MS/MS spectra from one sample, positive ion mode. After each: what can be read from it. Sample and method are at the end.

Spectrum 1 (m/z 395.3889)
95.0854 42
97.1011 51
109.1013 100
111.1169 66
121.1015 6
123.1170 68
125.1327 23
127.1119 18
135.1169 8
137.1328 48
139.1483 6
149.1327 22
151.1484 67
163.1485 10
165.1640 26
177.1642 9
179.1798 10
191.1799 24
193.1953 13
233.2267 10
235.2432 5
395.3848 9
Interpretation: Ion C26H51O2+, likely [M+H]+ of C26H50O2; structure open. Estimated probability 0.81. RT = 1757 s.
Peak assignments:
95.0854 C7H11+
97.1011 C7H13+
109.1013 C8H13+
111.1169 C8H15+
121.1015 C9H13+
123.1170 C9H15+
125.1327 C9H17+
127.1119 C8H15O+
135.1169 C10H15+
137.1328 C10H17+
139.1483 C10H19+
149.1327 C11H17+
151.1484 C11H19+
163.1485 C12H19+
165.1640 C12H21+
177.1642 C13H21+
179.1798 C13H23+
191.1799 C14H23+
193.1953 C14H25+
235.2432 C17H31+
395.3848 C26H51O2+ (precursor)

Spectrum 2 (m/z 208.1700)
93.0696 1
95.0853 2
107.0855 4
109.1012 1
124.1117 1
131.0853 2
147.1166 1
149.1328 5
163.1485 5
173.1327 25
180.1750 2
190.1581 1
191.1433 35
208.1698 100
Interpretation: Composition C13H22NO+; not identified further. Estimated probability 0.99. RT = 1665 s.
Peak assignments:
93.0696 C7H9+
95.0853 C7H11+
107.0855 C8H11+
131.0853 C10H11+
147.1166 C11H15+
149.1328 C11H17+
163.1485 C12H19+
173.1327 C13H17+
180.1750 C12H22N+
191.1433 C13H19O+
208.1698 C13H22NO+ (precursor)

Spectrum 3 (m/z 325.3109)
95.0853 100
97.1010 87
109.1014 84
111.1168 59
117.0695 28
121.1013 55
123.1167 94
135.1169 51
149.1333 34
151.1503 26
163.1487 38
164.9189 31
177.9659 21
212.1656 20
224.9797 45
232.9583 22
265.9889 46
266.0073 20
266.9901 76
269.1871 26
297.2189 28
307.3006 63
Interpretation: Tentative composition C21H41O2+. Estimated probability 0.68. RT = 1761 s.
Peak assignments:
95.0853 C7H11+
97.1010 C7H13+
109.1014 C8H13+
111.1168 C8H15+
121.1013 C9H13+
123.1167 C9H15+
135.1169 C10H15+
149.1333 C11H17+
163.1487 C12H19+
307.3006 C21H39O+

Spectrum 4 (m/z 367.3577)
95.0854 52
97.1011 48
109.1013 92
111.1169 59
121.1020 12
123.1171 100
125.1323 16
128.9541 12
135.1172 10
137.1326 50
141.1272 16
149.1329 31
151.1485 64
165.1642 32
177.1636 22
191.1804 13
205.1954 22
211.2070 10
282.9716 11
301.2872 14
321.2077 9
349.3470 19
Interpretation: Ion C24H47O2+, likely [M+H]+ of C24H46O2; structure open. Estimated probability 0.93. RT = 1644 s.
Peak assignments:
95.0854 C7H11+
97.1011 C7H13+
109.1013 C8H13+
111.1169 C8H15+
121.1020 C9H13+
123.1171 C9H15+
125.1323 C9H17+
135.1172 C10H15+
137.1326 C10H17+
141.1272 C9H17O+
149.1329 C11H17+
151.1485 C11H19+
165.1642 C12H21+
177.1636 C13H21+
191.1804 C14H23+
349.3470 C24H45O+

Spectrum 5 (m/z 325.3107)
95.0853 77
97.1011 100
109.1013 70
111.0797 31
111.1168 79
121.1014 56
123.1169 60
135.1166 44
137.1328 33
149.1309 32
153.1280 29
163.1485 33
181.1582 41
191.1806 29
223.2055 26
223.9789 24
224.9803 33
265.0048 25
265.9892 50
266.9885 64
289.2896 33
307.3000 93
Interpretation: Composition C21H41O2+; not identified further. Estimated probability 0.95. RT = 1820 s.
Peak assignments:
95.0853 C7H11+
97.1011 C7H13+
109.1013 C8H13+
111.0797 C7H11O+
111.1168 C8H15+
121.1014 C9H13+
123.1169 C9H15+
135.1166 C10H15+
137.1328 C10H17+
153.1280 C10H17O+
163.1485 C12H19+
181.1582 C12H21O+
223.2055 C15H27O+
289.2896 C21H37+
307.3000 C21H39O+

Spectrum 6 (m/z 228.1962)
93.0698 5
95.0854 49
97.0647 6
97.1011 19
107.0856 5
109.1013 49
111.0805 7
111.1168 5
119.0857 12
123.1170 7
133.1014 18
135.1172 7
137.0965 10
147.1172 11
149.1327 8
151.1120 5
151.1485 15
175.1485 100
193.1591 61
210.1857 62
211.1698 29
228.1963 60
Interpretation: Composition C13H26NO2+; not identified further. Estimated probability 1.00. RT = 1649 s.
Peak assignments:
93.0698 C7H9+
95.0854 C7H11+
97.0647 C6H9O+
97.1011 C7H13+
107.0856 C8H11+
109.1013 C8H13+
111.0805 C7H11O+
111.1168 C8H15+
119.0857 C9H11+
123.1170 C9H15+
133.1014 C10H13+
135.1172 C10H15+
147.1172 C11H15+
149.1327 C11H17+
151.1120 C10H15O+
151.1485 C11H19+
175.1485 C13H19+
193.1591 C13H21O+
210.1857 C13H24NO+
211.1698 C13H23O2+
228.1963 C13H26NO2+ (precursor)

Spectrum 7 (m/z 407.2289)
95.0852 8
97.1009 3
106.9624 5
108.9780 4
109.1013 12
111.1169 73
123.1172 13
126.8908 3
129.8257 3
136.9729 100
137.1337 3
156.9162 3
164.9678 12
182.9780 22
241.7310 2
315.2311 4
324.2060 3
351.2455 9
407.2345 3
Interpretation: Ion C20H39O4S2+, likely [M+H]+ of C20H38O4S2; structure open. Estimated probability 0.94. RT = 1851 s.
Peak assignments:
95.0852 C7H11+
106.9624 C2H3OS2+
108.9780 C2H5OS2+
109.1013 C8H13+
111.1169 C8H15+
123.1172 C9H15+
136.9729 C3H5O2S2+
164.9678 C4H5O3S2+
182.9780 C4H7O4S2+
Possible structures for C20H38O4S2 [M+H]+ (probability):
26% CCCCC(CC)COC(=O)CSSCC(=O)OCC(CC)CCCC
12% CC(C)CCCCCOC(=O)CSSCC(=O)OCCCCCC(C)C
6% octyl 2-[(2-octoxy-2-oxoethyl)disulfanyl]acetate, CCCCCCCCOC(=O)CSSCC(=O)OCCCCCCCC
56% none of these

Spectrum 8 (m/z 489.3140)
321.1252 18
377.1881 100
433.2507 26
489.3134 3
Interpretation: Ion C29H46O4P+, likely [M+H]+ of C29H45O4P; structure open. Estimated probability 0.92. RT = 1871 s.
Peak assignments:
321.1252 C17H22O4P+
377.1881 C21H30O4P+
433.2507 C25H38O4P+
489.3134 C29H46O4P+ (precursor)
Possible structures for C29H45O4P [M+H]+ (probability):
31% bis(2,4-ditert-butylphenyl) methyl phosphate, COP(=O)(Oc1ccc(C(C)(C)C)cc1C(C)(C)C)Oc1ccc(C(C)(C)C)cc1C(C)(C)C
69% none of these

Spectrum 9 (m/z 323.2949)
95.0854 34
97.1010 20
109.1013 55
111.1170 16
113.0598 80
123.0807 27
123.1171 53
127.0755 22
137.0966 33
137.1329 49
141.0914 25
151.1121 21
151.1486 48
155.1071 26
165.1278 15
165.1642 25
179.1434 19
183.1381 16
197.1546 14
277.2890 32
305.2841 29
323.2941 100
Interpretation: Ion C21H39O2+, likely [M+H]+ of C21H38O2; structure open. Estimated probability 0.81. RT = 1624 s.
Peak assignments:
95.0854 C7H11+
97.1010 C7H13+
109.1013 C8H13+
111.1170 C8H15+
113.0598 C6H9O2+
123.0807 C8H11O+
123.1171 C9H15+
127.0755 C7H11O2+
137.0966 C9H13O+
137.1329 C10H17+
141.0914 C8H13O2+
151.1121 C10H15O+
151.1486 C11H19+
155.1071 C9H15O2+
165.1278 C11H17O+
165.1642 C12H21+
179.1434 C12H19O+
183.1381 C11H19O2+
197.1546 C12H21O2+
277.2890 C20H37+
305.2841 C21H37O+
323.2941 C21H39O2+ (precursor)
Possible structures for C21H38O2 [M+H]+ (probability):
16% 3-Hexadecyl-5-methylfuran-2(5H)-one, CCCCCCCCCCCCCCCCC1=CC(C)OC1=O
84% none of these

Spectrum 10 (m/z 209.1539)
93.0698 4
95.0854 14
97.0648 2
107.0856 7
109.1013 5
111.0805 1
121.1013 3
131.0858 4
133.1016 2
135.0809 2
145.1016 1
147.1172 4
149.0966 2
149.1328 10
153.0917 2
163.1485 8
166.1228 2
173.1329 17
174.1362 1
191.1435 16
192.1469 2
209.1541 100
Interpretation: Composition C13H21O2+; not identified further. Estimated probability 1.00. RT = 1661 s.
Peak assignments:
93.0698 C7H9+
95.0854 C7H11+
97.0648 C6H9O+
107.0856 C8H11+
109.1013 C8H13+
111.0805 C7H11O+
121.1013 C9H13+
131.0858 C10H11+
133.1016 C10H13+
135.0809 C9H11O+
145.1016 C11H13+
147.1172 C11H15+
149.0966 C10H13O+
149.1328 C11H17+
153.0917 C9H13O2+
163.1485 C12H19+
173.1329 C13H17+
191.1435 C13H19O+
209.1541 C13H21O2+ (precursor)

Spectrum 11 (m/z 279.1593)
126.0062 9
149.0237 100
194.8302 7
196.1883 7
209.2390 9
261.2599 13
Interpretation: Ion C16H23O4+, likely [M+H]+ of C16H22O4; structure open. Estimated probability 0.91. RT = 1740 s.
Peak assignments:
149.0237 C8H5O3+
Possible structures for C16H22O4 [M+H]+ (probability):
30% Diisobutyl phthalate, CC(C)COC(=O)c1ccccc1C(=O)OCC(C)C
6% Octyl hydrogen phthalate, CCCCCCCCOC(=O)c1ccccc1C(=O)O
6% Dibutyl phthalate, CCCCOC(=O)c1ccccc1C(=O)OCCCC
3% 2-Methyl butyl propyl phthalate, CCCOC(=O)c1ccccc1C(=O)OCC(C)CC
55% none of these

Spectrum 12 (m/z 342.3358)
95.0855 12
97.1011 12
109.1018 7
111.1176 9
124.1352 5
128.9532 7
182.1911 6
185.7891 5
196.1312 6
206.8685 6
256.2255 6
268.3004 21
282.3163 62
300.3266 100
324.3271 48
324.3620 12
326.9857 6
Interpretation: Tentative composition C21H44NO2+. Estimated probability 0.79. RT = 1770 s.
Peak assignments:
95.0855 C7H11+
97.1011 C7H13+
109.1018 C8H13+
111.1176 C8H15+
182.1911 C12H24N+
268.3004 C18H38N+
282.3163 C19H40N+
300.3266 C19H42NO+
324.3271 C21H42NO+

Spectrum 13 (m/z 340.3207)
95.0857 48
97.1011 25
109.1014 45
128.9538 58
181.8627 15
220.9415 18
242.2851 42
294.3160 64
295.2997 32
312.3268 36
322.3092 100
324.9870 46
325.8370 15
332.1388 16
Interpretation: Composition C21H42NO2+; not identified further. Estimated probability 0.99. RT = 1690 s.
Peak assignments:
95.0857 C7H11+
97.1011 C7H13+
109.1014 C8H13+
242.2851 C16H36N+
294.3160 C20H40N+
295.2997 C20H39O+
312.3268 C20H42NO+
322.3092 C21H40NO+

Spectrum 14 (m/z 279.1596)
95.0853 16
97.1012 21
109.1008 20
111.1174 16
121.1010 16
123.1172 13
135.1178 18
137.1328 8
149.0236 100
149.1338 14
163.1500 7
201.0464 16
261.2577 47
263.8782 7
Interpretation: Ion C16H23O4+, likely [M+H]+ of C16H22O4; structure open. Likely class: Benzene and substituted derivatives. Estimated probability 0.95. RT = 1868 s.
Peak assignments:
95.0853 C7H11+
97.1012 C7H13+
109.1008 C8H13+
111.1174 C8H15+
121.1010 C9H13+
123.1172 C9H15+
135.1178 C10H15+
137.1328 C10H17+
149.0236 C8H5O3+
Possible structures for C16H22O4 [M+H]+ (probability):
15% Dibutyl phthalate, CCCCOC(=O)c1ccccc1C(=O)OCCCC
9% Diisobutyl phthalate, CC(C)COC(=O)c1ccccc1C(=O)OCC(C)C
5% MEHP, CCCCC(CC)COC(=O)c1ccccc1C(=O)O
71% none of these

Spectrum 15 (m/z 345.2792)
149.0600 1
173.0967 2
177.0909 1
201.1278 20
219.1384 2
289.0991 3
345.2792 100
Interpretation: Composition C23H37O2+; not identified further. Estimated probability 0.97. RT = 1773 s.
Peak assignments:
149.0600 C9H9O2+
173.0967 C12H13O+
201.1278 C14H17O+
219.1384 C14H19O2+
345.2792 C23H37O2+ (precursor)

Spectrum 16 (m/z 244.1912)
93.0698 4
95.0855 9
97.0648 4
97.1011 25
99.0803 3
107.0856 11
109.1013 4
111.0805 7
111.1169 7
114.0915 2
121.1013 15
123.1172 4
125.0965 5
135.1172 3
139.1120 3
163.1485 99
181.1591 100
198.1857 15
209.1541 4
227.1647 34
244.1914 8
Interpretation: Composition C13H26NO3+; not identified further. Estimated probability 1.00. RT = 1651 s.
Peak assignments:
95.0855 C7H11+
97.0648 C6H9O+
97.1011 C7H13+
107.0856 C8H11+
111.0805 C7H11O+
111.1169 C8H15+
121.1013 C9H13+
125.0965 C8H13O+
163.1485 C12H19+
181.1591 C12H21O+
198.1857 C12H24NO+
227.1647 C13H23O3+
244.1914 C13H26NO3+ (precursor)

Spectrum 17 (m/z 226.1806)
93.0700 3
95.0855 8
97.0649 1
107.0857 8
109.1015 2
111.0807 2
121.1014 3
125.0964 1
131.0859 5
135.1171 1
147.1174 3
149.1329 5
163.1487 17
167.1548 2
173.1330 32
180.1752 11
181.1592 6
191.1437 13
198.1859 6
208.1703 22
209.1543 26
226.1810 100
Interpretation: Composition C13H24NO2+; not identified further. Estimated probability 1.00. RT = 1658 s.
Peak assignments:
93.0700 C7H9+
95.0855 C7H11+
107.0857 C8H11+
109.1015 C8H13+
111.0807 C7H11O+
121.1014 C9H13+
125.0964 C8H13O+
131.0859 C10H11+
147.1174 C11H15+
149.1329 C11H17+
163.1487 C12H19+
173.1330 C13H17+
180.1752 C12H22N+
181.1592 C12H21O+
191.1437 C13H19O+
198.1859 C12H24NO+
208.1703 C13H22NO+
209.1543 C13H21O2+
226.1810 C13H24NO2+ (precursor)

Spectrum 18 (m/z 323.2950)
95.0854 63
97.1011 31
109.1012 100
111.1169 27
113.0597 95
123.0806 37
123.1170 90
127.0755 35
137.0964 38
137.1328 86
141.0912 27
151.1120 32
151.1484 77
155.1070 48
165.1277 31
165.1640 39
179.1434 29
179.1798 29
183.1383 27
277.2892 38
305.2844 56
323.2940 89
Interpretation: Ion C21H39O2+, likely [M+H]+ of C21H38O2; structure open. Estimated probability 0.81. RT = 1684 s.
Peak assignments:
95.0854 C7H11+
97.1011 C7H13+
109.1012 C8H13+
111.1169 C8H15+
113.0597 C6H9O2+
123.0806 C8H11O+
123.1170 C9H15+
127.0755 C7H11O2+
137.0964 C9H13O+
137.1328 C10H17+
141.0912 C8H13O2+
151.1120 C10H15O+
151.1484 C11H19+
155.1070 C9H15O2+
165.1277 C11H17O+
165.1640 C12H21+
179.1434 C12H19O+
179.1798 C13H23+
183.1383 C11H19O2+
277.2892 C20H37+
305.2844 C21H37O+
323.2940 C21H39O2+ (precursor)
Possible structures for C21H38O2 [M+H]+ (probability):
16% 3-Hexadecyl-5-methylfuran-2(5H)-one, CCCCCCCCCCCCCCCCC1=CC(C)OC1=O
84% none of these

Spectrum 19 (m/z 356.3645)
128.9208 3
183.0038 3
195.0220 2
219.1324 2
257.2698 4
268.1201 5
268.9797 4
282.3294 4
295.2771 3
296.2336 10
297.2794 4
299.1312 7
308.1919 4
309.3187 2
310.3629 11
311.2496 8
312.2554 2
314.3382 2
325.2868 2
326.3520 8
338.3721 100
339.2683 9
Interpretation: Not annotated. RT = 1832 s

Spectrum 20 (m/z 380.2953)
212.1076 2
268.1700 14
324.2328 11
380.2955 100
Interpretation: Ion C26H38NO+, likely [M+H]+ of C26H37NO; structure open. Estimated probability 0.92. RT = 1604 s.
Peak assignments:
212.1076 C14H14NO+
268.1700 C18H22NO+
324.2328 C22H30NO+
380.2955 C26H38NO+ (precursor)
Possible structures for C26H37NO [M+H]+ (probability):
22% 2-phenyl-N-(2,4,6-tritert-butylphenyl)acetamide, CC(C)(C)c1cc(C(C)(C)C)c(NC(=O)Cc2ccccc2)c(C(C)(C)C)c1
4% Cc1ccc(C(=O)Nc2c(C(C)(C)C)cc(C(C)(C)C)cc2C(C)(C)C)cc1 (in silico)
74% none of these

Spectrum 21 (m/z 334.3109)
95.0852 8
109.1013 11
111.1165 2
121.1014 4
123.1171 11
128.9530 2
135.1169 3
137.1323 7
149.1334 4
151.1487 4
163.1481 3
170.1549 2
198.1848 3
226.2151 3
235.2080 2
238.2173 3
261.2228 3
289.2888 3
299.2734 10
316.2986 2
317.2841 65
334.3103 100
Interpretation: Composition C22H40NO+; not identified further. Estimated probability 1.00. RT = 1706 s.
Peak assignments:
95.0852 C7H11+
109.1013 C8H13+
121.1014 C9H13+
123.1171 C9H15+
135.1169 C10H15+
137.1323 C10H17+
149.1334 C11H17+
151.1487 C11H19+
163.1481 C12H19+
198.1848 C12H24NO+
238.2173 C15H28NO+
261.2228 C18H29O+
289.2888 C21H37+
299.2734 C22H35+
317.2841 C22H37O+
334.3103 C22H40NO+ (precursor)

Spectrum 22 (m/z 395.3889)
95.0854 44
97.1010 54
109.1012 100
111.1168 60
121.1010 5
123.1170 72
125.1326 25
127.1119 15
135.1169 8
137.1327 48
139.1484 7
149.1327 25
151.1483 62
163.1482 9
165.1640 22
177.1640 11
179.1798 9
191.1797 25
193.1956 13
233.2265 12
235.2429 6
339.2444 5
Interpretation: Ion C26H51O2+, likely [M+H]+ of C26H50O2; structure open. Estimated probability 0.81. RT = 1823 s.
Peak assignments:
95.0854 C7H11+
97.1010 C7H13+
109.1012 C8H13+
111.1168 C8H15+
121.1010 C9H13+
123.1170 C9H15+
125.1326 C9H17+
127.1119 C8H15O+
135.1169 C10H15+
137.1327 C10H17+
139.1484 C10H19+
149.1327 C11H17+
151.1483 C11H19+
163.1482 C12H19+
165.1640 C12H21+
177.1640 C13H21+
179.1798 C13H23+
191.1797 C14H23+
193.1956 C14H25+
235.2429 C17H31+

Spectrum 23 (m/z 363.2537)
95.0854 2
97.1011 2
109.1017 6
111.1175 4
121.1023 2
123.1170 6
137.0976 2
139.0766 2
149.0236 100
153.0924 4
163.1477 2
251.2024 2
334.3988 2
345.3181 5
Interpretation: Ion C22H35O4+, likely [M+H]+ of C22H34O4; structure open. Likely class: Benzene and substituted derivatives. Estimated probability 0.97. RT = 1613 s.
Peak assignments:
109.1017 C8H13+
123.1170 C9H15+
149.0236 C8H5O3+

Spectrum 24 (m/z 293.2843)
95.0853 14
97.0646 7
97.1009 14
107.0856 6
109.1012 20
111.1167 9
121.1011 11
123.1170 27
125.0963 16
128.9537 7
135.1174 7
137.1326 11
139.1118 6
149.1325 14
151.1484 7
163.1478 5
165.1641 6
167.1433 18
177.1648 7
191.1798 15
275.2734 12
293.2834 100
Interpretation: Composition C20H37O+; not identified further. Estimated probability 1.00. RT = 1608 s.
Peak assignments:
95.0853 C7H11+
97.0646 C6H9O+
97.1009 C7H13+
107.0856 C8H11+
109.1012 C8H13+
111.1167 C8H15+
121.1011 C9H13+
123.1170 C9H15+
125.0963 C8H13O+
135.1174 C10H15+
137.1326 C10H17+
139.1118 C9H15O+
149.1325 C11H17+
151.1484 C11H19+
163.1478 C12H19+
165.1641 C12H21+
167.1433 C11H19O+
177.1648 C13H21+
191.1798 C14H23+
275.2734 C20H35+
293.2834 C20H37O+ (precursor)

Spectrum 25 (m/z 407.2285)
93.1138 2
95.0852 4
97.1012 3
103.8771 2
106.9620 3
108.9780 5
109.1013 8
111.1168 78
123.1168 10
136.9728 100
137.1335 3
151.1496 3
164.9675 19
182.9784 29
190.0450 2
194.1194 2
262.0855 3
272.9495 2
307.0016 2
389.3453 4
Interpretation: Ion C20H39O4S2+, likely [M+H]+ of C20H38O4S2; structure open. Estimated probability 0.95. RT = 1776 s.
Peak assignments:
95.0852 C7H11+
108.9780 C2H5OS2+
109.1013 C8H13+
111.1168 C8H15+
123.1168 C9H15+
136.9728 C3H5O2S2+
164.9675 C4H5O3S2+
182.9784 C4H7O4S2+
Possible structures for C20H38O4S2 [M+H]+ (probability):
26% CCCCC(CC)COC(=O)CSSCC(=O)OCC(CC)CCCC
12% CC(C)CCCCCOC(=O)CSSCC(=O)OCCCCCC(C)C
6% octyl 2-[(2-octoxy-2-oxoethyl)disulfanyl]acetate, CCCCCCCCOC(=O)CSSCC(=O)OCCCCCCCC
56% none of these

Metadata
Species: Homo sapiens
Acquired on: LTQ Orbitrap Velos
Preparation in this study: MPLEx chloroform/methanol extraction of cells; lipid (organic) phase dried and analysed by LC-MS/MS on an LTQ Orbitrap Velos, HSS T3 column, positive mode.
Sample metadata: treatment: mock infection (no virus); material: primary lung fibroblasts; time: 12 h; method: lipidomics LC-MS/MS, positive mode, HSS T3, LTQ Orbitrap Velos
Data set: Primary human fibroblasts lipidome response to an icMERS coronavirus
